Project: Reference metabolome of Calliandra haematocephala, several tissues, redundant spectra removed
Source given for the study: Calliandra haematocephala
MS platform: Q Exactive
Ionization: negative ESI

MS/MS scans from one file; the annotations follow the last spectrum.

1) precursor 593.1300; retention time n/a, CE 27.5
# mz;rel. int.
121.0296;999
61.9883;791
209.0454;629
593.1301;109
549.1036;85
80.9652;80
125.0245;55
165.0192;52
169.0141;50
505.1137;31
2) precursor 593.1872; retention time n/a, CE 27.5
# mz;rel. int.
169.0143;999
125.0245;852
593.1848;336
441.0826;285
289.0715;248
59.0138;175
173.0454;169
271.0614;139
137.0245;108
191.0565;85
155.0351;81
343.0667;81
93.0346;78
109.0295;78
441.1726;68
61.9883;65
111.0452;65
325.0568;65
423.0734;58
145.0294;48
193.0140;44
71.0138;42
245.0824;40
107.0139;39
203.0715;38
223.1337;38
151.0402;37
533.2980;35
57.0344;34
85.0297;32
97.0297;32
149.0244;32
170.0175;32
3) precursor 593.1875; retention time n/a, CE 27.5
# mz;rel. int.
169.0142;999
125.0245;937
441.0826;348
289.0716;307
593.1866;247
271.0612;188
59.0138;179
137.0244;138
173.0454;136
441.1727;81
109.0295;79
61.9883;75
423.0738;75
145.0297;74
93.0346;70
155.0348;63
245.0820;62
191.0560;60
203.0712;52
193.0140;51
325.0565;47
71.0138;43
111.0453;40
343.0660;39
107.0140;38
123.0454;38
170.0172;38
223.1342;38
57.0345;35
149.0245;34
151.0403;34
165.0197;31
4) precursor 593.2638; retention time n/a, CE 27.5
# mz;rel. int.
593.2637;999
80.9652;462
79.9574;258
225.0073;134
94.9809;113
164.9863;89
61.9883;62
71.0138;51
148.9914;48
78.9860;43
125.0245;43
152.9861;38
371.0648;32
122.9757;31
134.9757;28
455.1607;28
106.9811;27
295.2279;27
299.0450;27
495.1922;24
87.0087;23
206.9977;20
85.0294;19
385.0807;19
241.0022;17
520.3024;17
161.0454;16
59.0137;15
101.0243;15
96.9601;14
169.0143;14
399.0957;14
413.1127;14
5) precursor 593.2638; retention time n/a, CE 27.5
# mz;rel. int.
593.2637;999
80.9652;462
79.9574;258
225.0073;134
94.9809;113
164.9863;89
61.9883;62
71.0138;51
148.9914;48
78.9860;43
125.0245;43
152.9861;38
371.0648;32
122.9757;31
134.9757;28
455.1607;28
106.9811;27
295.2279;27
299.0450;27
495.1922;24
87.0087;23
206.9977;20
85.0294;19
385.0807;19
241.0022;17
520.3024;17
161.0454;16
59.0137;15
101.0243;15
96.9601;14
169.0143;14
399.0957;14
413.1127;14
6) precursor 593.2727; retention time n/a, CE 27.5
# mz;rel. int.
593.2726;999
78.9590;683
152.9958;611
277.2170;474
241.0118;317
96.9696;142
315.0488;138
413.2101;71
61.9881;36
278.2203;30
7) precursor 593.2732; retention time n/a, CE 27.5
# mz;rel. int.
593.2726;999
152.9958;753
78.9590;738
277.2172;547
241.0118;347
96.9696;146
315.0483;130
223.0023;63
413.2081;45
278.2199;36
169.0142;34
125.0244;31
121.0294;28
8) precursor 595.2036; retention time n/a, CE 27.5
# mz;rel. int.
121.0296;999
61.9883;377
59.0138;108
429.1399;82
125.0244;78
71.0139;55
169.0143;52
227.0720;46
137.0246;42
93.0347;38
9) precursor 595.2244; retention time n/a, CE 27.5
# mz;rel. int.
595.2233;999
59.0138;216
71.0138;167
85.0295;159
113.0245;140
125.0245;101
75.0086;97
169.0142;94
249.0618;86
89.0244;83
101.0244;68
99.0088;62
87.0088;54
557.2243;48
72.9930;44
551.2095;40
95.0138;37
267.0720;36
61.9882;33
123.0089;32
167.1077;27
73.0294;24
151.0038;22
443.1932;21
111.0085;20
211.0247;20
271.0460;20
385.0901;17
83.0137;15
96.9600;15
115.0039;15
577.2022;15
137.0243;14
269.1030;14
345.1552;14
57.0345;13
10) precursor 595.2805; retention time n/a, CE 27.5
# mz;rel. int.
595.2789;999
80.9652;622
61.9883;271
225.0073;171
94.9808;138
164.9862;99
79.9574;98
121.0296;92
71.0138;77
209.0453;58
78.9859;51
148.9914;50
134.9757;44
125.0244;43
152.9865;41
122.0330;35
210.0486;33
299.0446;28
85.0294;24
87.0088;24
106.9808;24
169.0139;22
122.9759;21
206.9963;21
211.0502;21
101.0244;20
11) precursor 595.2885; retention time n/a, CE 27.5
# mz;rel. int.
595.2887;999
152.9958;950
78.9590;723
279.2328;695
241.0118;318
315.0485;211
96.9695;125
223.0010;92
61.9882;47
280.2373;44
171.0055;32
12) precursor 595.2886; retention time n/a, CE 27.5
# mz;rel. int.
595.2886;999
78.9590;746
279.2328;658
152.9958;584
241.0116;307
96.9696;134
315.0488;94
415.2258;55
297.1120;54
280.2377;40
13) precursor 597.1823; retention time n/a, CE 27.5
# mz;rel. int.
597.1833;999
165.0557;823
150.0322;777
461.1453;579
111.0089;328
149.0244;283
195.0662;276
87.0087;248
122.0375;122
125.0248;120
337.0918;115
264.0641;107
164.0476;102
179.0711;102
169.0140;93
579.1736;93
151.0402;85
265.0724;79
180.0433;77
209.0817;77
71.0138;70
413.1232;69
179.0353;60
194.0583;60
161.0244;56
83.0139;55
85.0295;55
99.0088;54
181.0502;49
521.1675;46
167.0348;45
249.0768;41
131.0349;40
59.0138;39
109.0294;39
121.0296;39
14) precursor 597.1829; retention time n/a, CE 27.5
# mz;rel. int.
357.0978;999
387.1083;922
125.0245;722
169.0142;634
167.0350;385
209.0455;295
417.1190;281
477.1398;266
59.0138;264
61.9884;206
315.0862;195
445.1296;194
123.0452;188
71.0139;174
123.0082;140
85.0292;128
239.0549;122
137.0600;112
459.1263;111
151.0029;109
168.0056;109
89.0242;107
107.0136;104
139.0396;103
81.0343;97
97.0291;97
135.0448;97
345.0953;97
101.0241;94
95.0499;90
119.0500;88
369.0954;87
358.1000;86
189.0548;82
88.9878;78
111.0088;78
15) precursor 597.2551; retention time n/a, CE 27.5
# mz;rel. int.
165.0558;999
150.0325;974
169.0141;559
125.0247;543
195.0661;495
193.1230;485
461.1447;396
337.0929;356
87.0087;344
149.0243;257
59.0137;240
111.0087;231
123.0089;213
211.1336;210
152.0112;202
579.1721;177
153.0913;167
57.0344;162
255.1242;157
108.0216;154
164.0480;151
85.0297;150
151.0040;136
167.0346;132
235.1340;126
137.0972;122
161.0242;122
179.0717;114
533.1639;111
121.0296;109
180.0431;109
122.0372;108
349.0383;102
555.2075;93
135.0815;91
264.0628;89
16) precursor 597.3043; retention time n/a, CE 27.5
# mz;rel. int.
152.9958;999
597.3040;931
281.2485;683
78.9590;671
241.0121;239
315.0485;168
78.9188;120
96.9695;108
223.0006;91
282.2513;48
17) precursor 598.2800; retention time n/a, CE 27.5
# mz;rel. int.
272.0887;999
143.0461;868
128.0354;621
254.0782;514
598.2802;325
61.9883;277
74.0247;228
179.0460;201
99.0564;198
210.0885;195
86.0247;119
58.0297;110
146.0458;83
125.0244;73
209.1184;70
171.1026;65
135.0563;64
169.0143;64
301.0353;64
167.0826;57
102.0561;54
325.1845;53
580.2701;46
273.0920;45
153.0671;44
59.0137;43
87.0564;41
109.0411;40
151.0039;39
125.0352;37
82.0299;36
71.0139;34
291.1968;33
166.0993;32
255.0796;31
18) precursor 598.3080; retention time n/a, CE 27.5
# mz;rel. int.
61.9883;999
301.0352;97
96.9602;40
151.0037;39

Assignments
1 (593.1300): Ion formula C30H25O13-; adduct and structure open. (p = 0.93).
Annotated peaks: 593.1301: precursor; 549.1036: C28H21O12-; 209.0454: C10H9O5-; 169.0141: C7H5O5-; 165.0192: C8H5O4-; 125.0245: C6H5O3-; 121.0296: C7H5O2-
2 (593.1872): Ion C28H33O14-, likely [M-H]- of C28H34O14; structure open. (p = 0.97).
Annotated peaks: 593.1848: precursor; 343.0667: C14H15O10-; 325.0568: C14H13O9-; 289.0715: C15H13O6-; 271.0614: C15H11O5-; 245.0824: C14H13O4-; 193.0140: C9H5O5-; 191.0565: C7H11O6-; 173.0454: C7H9O5-; 169.0143: C7H5O5-; 155.0351: C7H7O4-; 145.0294: C9H5O2-; 137.0245: C7H5O3-; 125.0245: C6H5O3-; 111.0452: C6H7O2-; 109.0295: C6H5O2-; 93.0346: C6H5O-; 71.0138: C3H3O2-; 59.0138: C2H3O2-
3 (593.1875): Ion C28H33O14-, likely [M-H]- of C28H34O14; structure open. (p = 0.97).
Annotated peaks: 593.1866: precursor; 325.0565: C14H13O9-; 289.0716: C15H13O6-; 271.0612: C15H11O5-; 245.0820: C14H13O4-; 203.0712: C12H11O3-; 193.0140: C9H5O5-; 191.0560: C7H11O6-; 173.0454: C7H9O5-; 169.0142: C7H5O5-; 155.0348: C7H7O4-; 145.0297: C9H5O2-; 137.0244: C7H5O3-; 125.0245: C6H5O3-; 111.0453: C6H7O2-; 109.0295: C6H5O2-; 93.0346: C6H5O-; 71.0138: C3H3O2-; 59.0138: C2H3O2-
4 (593.2638): Ion formula C27H45O12S-; adduct and structure open. (p = 0.97).
Annotated peaks: 593.2637: precursor; 495.1922: C21H35O11S-; 455.1607: C18H31O11S-; 385.0807: C13H21O11S-; 371.0648: C12H19O11S-; 299.0450: C9H15O9S-; 295.2279: C18H31O3-; 225.0073: C6H9O7S-; 206.9977: C6H7O6S-; 164.9863: C4H5O5S-; 152.9861: C3H5O5S-; 148.9914: C4H5O4S-; 134.9757: C3H3O4S-; 125.0245: C6H5O3-; 122.9757: C2H3O4S-; 106.9811: C2H3O3S-; 94.9809: CH3O3S-; 87.0087: C3H3O3-; 85.0294: C4H5O2-; 80.9652: HO3S-; 78.9860: CH3O2S-; 71.0138: C3H3O2-
5 (593.2638): Ion formula C27H45O12S-; adduct and structure open.
Annotated peaks: 593.2637: precursor; 495.1922: C21H35O11S-; 455.1607: C18H31O11S-; 385.0807: C13H21O11S-; 371.0648: C12H19O11S-; 299.0450: C9H15O9S-; 295.2279: C18H31O3-; 225.0073: C6H9O7S-; 206.9977: C6H7O6S-; 164.9863: C4H5O5S-; 152.9861: C3H5O5S-; 148.9914: C4H5O4S-; 134.9757: C3H3O4S-; 125.0245: C6H5O3-; 122.9757: C2H3O4S-; 106.9811: C2H3O3S-; 94.9809: CH3O3S-; 87.0087: C3H3O3-; 85.0294: C4H5O2-; 80.9652: HO3S-; 78.9860: CH3O2S-; 71.0138: C3H3O2-
6 (593.2727): LPI 18:3, C27H47O12P, [M-H]-; lysophosphatidylinositol by its class-specific fragments.
Annotated peaks: 593.2726: precursor; 413.2101: C21H34O6P-; 315.0488: C9H16O10P-; 277.2170: C18H29O2-; 241.0118: C6H10O8P-; 152.9958: C3H6O5P-; 96.9696: H2O4P-; 78.9590: O3P-
7 (593.2732): lysophosphatidylinositol; LPI 18:3; C27H47O12P; [M-H]-.
Annotated peaks: 593.2726: precursor; 315.0483: C9H16O10P-; 277.2172: C18H29O2-; 241.0118: C6H10O8P-; 223.0023: C6H8O7P-; 169.0142: C7H5O5-; 152.9958: C3H6O5P-; 125.0244: C6H5O3-; 96.9696: H2O4P-; 78.9590: O3P-
8 (595.2036): Ion formula C28H35O14-; adduct and structure open.
Annotated peaks: 429.1399: C19H25O11-; 227.0720: C14H11O3-; 169.0143: C7H5O5-; 137.0246: C7H5O3-; 125.0244: C6H5O3-; 121.0296: C7H5O2-; 71.0139: C3H3O2-; 59.0138: C2H3O2-
9 (595.2244): Ion formula C25H39O16-; adduct and structure open. (p = 1.00).
Annotated peaks: 595.2233: precursor; 443.1932: C21H31O10-; 345.1552: C16H25O8-; 271.0460: C11H11O8-; 269.1030: C13H17O6-; 267.0720: C9H15O9-; 249.0618: C9H13O8-; 211.0247: C9H7O6-; 169.0142: C7H5O5-; 167.1077: C10H15O2-; 137.0243: C7H5O3-; 125.0245: C6H5O3-; 115.0039: C4H3O4-; 113.0245: C5H5O3-; 111.0085: C5H3O3-; 101.0244: C4H5O3-; 99.0088: C4H3O3-; 95.0138: C5H3O2-; 89.0244: C3H5O3-; 87.0088: C3H3O3-; 85.0295: C4H5O2-; 83.0137: C4H3O2-; 75.0086: C2H3O3-; 73.0294: C3H5O2-; 72.9930: C2HO3-; 71.0138: C3H3O2-; 59.0138: C2H3O2-; 57.0345: C3H5O-
10 (595.2805): Ion formula C27H47O12S-; adduct and structure open. (p = 0.96).
Annotated peaks: 595.2789: precursor; 299.0446: C9H15O9S-; 225.0073: C6H9O7S-; 209.0453: C10H9O5-; 164.9862: C4H5O5S-; 152.9865: C3H5O5S-; 148.9914: C4H5O4S-; 134.9757: C3H3O4S-; 125.0244: C6H5O3-; 121.0296: C7H5O2-; 94.9808: CH3O3S-; 80.9652: HO3S-; 78.9859: CH3O2S-; 71.0138: C3H3O2-
11 (595.2885): Level 3: LPI 18:2 | C27H49O12P | [M-H]-. Double-bond position and branching are not determined.
Annotated peaks: 595.2887: precursor; 315.0485: C9H16O10P-; 279.2328: C18H31O2-; 241.0118: C6H10O8P-; 223.0010: C6H8O7P-; 152.9958: C3H6O5P-; 96.9695: H2O4P-; 78.9590: O3P-
12 (595.2886): Fragments are those of a lysophosphatidylinositol. Mass fits LPI 18:2, C27H49O12P, as [M-H]-. Double-bond position and branching are not determined.
Annotated peaks: 595.2886: precursor; 415.2258: C21H36O6P-; 315.0488: C9H16O10P-; 297.1120: C11H22O7P-; 279.2328: C18H31O2-; 241.0116: C6H10O8P-; 152.9958: C3H6O5P-; 96.9696: H2O4P-; 78.9590: O3P-
13 (597.1823): Ion formula C27H33O15-; adduct and structure open.
Annotated peaks: 597.1833: precursor; 579.1736: C27H31O14-; 521.1675: C25H29O12-; 461.1453: C23H25O10-; 265.0724: C13H13O6-; 264.0641: C13H12O6-•; 249.0768: C13H13O5-; 209.0817: C11H13O4-; 195.0662: C10H11O4-; 181.0502: C9H9O4-; 179.0711: C10H11O3-; 179.0353: C9H7O4-; 169.0140: C7H5O5-; 167.0348: C8H7O4-; 165.0557: C9H9O3-; 164.0476: C9H8O3-•; 161.0244: C9H5O3-; 151.0402: C8H7O3-; 150.0322: C8H6O3-•; 149.0244: C8H5O3-; 131.0349: C5H7O4-; 125.0248: C6H5O3-; 122.0375: C7H6O2-•; 121.0296: C7H5O2-; 111.0089: C5H3O3-; 109.0294: C6H5O2-; 99.0088: C4H3O3-; 87.0087: C3H3O3-; 85.0295: C4H5O2-; 83.0139: C4H3O2-; 71.0138: C3H3O2-; 59.0138: C2H3O2-
14 (597.1829): Ion formula C27H33O15-; adduct and structure open. (p = 1.00).
Annotated peaks: 477.1398: C23H25O11-; 445.1296: C26H21O7-; 417.1190: C21H21O9-; 387.1083: C20H19O8-; 357.0978: C19H17O7-; 209.0455: C10H9O5-; 169.0142: C7H5O5-; 167.0350: C8H7O4-; 139.0396: C7H7O3-; 135.0448: C8H7O2-; 125.0245: C6H5O3-; 123.0452: C7H7O2-; 119.0500: C8H7O-; 111.0088: C5H3O3-; 101.0241: C4H5O3-; 97.0291: C5H5O2-; 95.0499: C6H7O-; 89.0242: C3H5O3-; 88.9878: C2HO4-; 85.0292: C4H5O2-; 81.0343: C5H5O-; 71.0139: C3H3O2-; 59.0138: C2H3O2-
15 (597.2551): Ion formula probably C29H41O13-.
Annotated peaks: 555.2075: C26H35O13-; 337.0929: C16H17O8-; 255.1242: C13H19O5-; 235.1340: C14H19O3-; 211.1336: C12H19O3-; 195.0661: C10H11O4-; 193.1230: C12H17O2-; 180.0431: C9H8O4-•; 179.0717: C10H11O3-; 169.0141: C7H5O5-; 167.0346: C8H7O4-; 165.0558: C9H9O3-; 164.0480: C9H8O3-•; 161.0242: C9H5O3-; 153.0913: C9H13O2-; 152.0112: C7H4O4-•; 150.0325: C8H6O3-•; 149.0243: C8H5O3-; 137.0972: C9H13O-; 135.0815: C9H11O-; 125.0247: C6H5O3-; 122.0372: C7H6O2-•; 121.0296: C7H5O2-; 111.0087: C5H3O3-; 108.0216: C6H4O2-•; 87.0087: C3H3O3-; 85.0297: C4H5O2-; 59.0137: C2H3O2-; 57.0344: C3H5O-
16 (597.3043): LPI 18:1, C27H51O12P, [M-H]-; lysophosphatidylinositol by its class-specific fragments.
Annotated peaks: 597.3040: precursor; 315.0485: C9H16O10P-; 281.2485: C18H33O2-; 241.0121: C6H10O8P-; 152.9958: C3H6O5P-; 96.9695: H2O4P-; 78.9590: O3P-
17 (598.2800): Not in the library, but it fragments like 14,15-LTC4 (LMFA03020031) (CCCCCC(O)C(C=CC=CC=CCC=CCCCC(=O)O)SCC(N=C(O)CCC(N)C(=O)O)C(O)=NCC(=O)O) offset by -26.0157 = -C2H2. Likely C28H45N3O9S, observed as [M-H]-. Reads as C2H2 fewer. The link is tentative.
Annotated peaks: 598.2802: precursor; 580.2701: C28H42N3O8S-; 325.1845: C18H29O3S-; 291.1968: C18H27O3-; 272.0887: C10H14N3O6-; 254.0782: C10H12N3O5-; 210.0885: C9H12N3O3-; 179.0460: C8H7N2O3-; 167.0826: C8H11N2O2-; 166.0993: C8H12N3O-; 153.0671: C7H9N2O2-; 146.0458: C5H8NO4-; 143.0461: C5H7N2O3-; 135.0563: C7H7N2O-; 128.0354: C5H6NO3-; 125.0352: C5H5N2O2-; 109.0411: C5H5N2O-; 102.0561: C4H8NO2-; 99.0564: C4H7N2O-; 87.0564: C3H7N2O-; 86.0247: C3H4NO2-; 74.0247: C2H4NO2-; 58.0297: C2H4NO-
18 (598.3080): Precursor ion composition C26H48NO14-; no structure assigned.
Annotated peaks: 301.0352: C15H9O7-
